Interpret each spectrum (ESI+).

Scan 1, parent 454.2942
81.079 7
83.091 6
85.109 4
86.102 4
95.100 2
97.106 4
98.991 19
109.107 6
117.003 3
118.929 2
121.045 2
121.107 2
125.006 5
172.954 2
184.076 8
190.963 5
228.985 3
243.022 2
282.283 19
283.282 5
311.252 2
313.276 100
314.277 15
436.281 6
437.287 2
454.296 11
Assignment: The ion is C21H45NO7P+. Eluted at 177 s.
Annotated peaks: 282.283 C18H36NO+ (C3H9O6P lost); 313.276 C19H37O3+ (C2H8NO4P lost); 436.281 C21H43NO6P+ (H2O lost); 454.296 C21H45NO7P+ (precursor)

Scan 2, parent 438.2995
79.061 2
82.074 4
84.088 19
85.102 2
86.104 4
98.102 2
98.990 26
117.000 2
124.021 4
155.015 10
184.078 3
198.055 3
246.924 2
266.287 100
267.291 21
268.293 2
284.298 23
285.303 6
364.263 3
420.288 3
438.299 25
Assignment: Likely formula C21H44NO6P ([M+H]+, ion C21H45NO6P+). Eluted at 181 s.
Annotated peaks: 266.287 C18H36N+ (C3H9O6P lost); 284.298 C18H38NO+ (C3H7O5P lost); 438.299 C21H45NO6P+ (precursor)

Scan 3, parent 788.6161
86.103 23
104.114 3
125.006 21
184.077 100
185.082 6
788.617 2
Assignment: Likely formula C44H86NO8P ([M+H]+, ion C44H87NO8P+). Eluted at 202 s.
Annotated peaks: 184.077 C12H10NO+; 788.617 C44H87NO8P+ (precursor)

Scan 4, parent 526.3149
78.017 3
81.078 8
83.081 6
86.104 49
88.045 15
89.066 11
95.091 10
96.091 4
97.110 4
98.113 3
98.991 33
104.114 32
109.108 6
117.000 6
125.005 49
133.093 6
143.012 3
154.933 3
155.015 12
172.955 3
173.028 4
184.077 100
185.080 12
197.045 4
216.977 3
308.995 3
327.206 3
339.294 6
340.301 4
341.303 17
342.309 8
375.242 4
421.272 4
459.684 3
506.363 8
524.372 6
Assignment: Likely formula C24H48NO9P ([M+H]+, ion C24H49NO9P+). Class: Glycerophospholipids. Eluted at 211 s.
Annotated peaks: 184.077 C12H10NO+; 339.294 C21H39O3+ (C3H10NO6P lost)

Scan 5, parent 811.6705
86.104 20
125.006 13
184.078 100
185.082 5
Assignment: Likely formula C47H91N2O6P ([M+H]+, ion C47H92N2O6P+). Eluted at 221 s.
Annotated peaks: 184.078 C12H10NO+

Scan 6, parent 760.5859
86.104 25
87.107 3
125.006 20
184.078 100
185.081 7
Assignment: Likely formula C42H82NO8P ([M+H]+, ion C42H83NO8P+). Class: Glycerophospholipids. Eluted at 223 s.
Annotated peaks: 184.078 C12H10NO+

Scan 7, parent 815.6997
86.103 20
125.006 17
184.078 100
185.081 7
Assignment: Likely formula C47H95N2O6P ([M+H]+, ion C47H96N2O6P+). Eluted at 224 s.
Annotated peaks: 184.078 C12H10NO+

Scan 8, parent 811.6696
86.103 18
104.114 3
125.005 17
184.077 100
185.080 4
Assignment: Likely formula C47H91N2O6P ([M+H]+, ion C47H92N2O6P+). Eluted at 282 s.
Annotated peaks: 184.077 C12H10NO+

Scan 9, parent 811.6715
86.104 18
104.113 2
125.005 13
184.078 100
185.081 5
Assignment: Likely formula C47H91N2O6P ([M+H]+, ion C47H92N2O6P+). Class: Sphingolipids. Eluted at 285 s.
Annotated peaks: 184.078 C12H10NO+

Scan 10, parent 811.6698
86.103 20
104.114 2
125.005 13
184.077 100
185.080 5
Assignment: Likely formula C47H91N2O6P ([M+H]+, ion C47H92N2O6P+). Eluted at 286 s.
Annotated peaks: 184.077 C12H10NO+

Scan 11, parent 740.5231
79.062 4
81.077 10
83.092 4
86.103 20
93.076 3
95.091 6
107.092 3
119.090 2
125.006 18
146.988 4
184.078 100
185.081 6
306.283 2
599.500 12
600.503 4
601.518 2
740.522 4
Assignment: The ion is C41H75NO8P+. Eluted at 318 s.
Annotated peaks: 184.078 C12H10NO+; 740.522 C41H75NO8P+ (precursor)

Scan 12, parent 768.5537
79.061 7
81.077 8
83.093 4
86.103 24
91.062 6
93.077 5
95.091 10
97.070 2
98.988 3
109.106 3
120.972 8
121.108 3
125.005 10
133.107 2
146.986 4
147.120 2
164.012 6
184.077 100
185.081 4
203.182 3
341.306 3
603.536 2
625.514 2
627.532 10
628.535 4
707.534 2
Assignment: The ion is C43H79NO8P+. Eluted at 399 s.
Annotated peaks: 146.986 C4H4O4P+; 164.012 C4H7NO4P+; 184.077 C12H10NO+

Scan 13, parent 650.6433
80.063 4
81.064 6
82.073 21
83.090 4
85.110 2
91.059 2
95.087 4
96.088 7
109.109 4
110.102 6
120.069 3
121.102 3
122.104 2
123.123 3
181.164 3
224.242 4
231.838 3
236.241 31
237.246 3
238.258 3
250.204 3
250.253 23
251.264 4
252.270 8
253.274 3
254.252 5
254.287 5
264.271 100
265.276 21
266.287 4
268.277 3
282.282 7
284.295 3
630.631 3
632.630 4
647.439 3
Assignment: Fragments are those of a ceramide. Mass fits Cer 42:1;O2, C42H83NO3, as [M+H]+. Eluted at 456 s.
Annotated peaks: 250.253 C17H32N+; 252.270 C17H34N+; 254.287 C17H36N+; 264.271 C18H34N+; 266.287 C18H36N+; 282.282 C18H36NO+

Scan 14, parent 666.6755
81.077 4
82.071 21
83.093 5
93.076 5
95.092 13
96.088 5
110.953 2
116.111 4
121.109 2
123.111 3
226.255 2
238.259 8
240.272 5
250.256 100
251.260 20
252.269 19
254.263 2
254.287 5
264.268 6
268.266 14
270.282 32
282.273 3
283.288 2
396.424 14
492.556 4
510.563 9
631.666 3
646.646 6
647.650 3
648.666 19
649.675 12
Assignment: Likely formula C43H87NO3 ([M+H]+, ion C43H88NO3+). Class: Sphingolipids. Eluted at 502 s.
Annotated peaks: 250.256 C17H32N+; 252.269 C17H34N+; 254.287 C17H36N+; 264.268 C18H34N+; 268.266 C17H34NO+; 270.282 C17H36NO+; 396.424 C26H54NO+; 510.563 C34H72NO+ (C9H16O2 lost); 648.666 C43H86NO2+ (H2O lost)

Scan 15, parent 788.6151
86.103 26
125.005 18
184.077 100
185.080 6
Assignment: Likely formula C44H86NO8P ([M+H]+, ion C44H87NO8P+). Eluted at 525 s.
Annotated peaks: 184.077 C12H10NO+

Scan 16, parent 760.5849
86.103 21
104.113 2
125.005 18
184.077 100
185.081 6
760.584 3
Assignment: Likely formula C42H82NO8P ([M+H]+, ion C42H83NO8P+). Class: Glycerophospholipids. Eluted at 526 s.
Annotated peaks: 184.077 C12H10NO+; 760.584 C42H83NO8P+ (precursor)

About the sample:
Source: Mus musculus
Acquired on: impact
Time: 8 weeks post-infection
Material: ear tissue, lesion site or matched center
Treatment: uninfected control
Extract: organic (dichloromethane:methanol 3:1)
Title: Leishmania major ear infection Apr 2017
MassIVE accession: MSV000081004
